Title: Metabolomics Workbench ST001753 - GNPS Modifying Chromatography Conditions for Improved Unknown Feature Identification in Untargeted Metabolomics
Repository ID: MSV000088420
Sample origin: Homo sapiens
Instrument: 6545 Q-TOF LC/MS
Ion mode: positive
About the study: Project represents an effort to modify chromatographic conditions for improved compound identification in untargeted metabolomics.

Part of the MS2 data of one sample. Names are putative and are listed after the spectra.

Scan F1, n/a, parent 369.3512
strong (>30%): 83.086 [C6H11+] 109.101 [C8H13+] 135.117 [C10H15+] 147.117 [C11H15+] 161.131 [C12H17+] 369.350 [C27H45+ (precursor)]
medium (5-30%): 57.070 [C4H9+] 69.070 [C5H9+] 71.086 [C5H11+] 81.071 91.053 95.084 105.070 [C8H9+] 107.086 [C8H11+] 110.104 111.115 119.084 [C9H11+] 121.099 149.132 [C11H17+] 163.147 [C12H19+] 175.147 [C13H19+] 176.150 177.163 [C13H21+] 179.177 185.129 215.183 217.196 230.201 233.225 [C17H29+] 243.210 [C18H27+] 259.237 260.251 273.262 296.801 304.830 332.815
Scan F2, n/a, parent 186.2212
strong (>30%): 41.039 [C3H5+] 57.070 [C4H9+] 186.221 [C12H28N+ (precursor)]
medium (5-30%): 54.947 74.096 [C4H12N+] 81.948 96.936 113.963 114.004 125.864 130.157 140.141 141.898
weak (<5%): 84.077 114.959 140.910 144.868 168.857
Scan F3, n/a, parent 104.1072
strong (>30%): 45.034 [C2H5O+ (loss of C3H9N)] 60.081 [C3H10N+ protonated trimethylamine] 104.107 [C5H14NO+ (precursor)]
medium (5-30%): 44.049 [C2H6N+ (loss of C3H8O)] 45.058 58.066 [C3H8N+ dimethyliminium] 59.073

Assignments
F1 (369.3512): The ion is C27H45+. Class: Steroids and steroid derivatives.
F2 (186.2212): The ion is C12H28N+. Class: Organonitrogen compounds.
F3 (104.1072): C5H14NO, seen as [M]+. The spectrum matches Choline, C[N+](C)(C)CCO (MSI level 2). Belongs to Organic nitrogen compounds > Organonitrogen compounds.
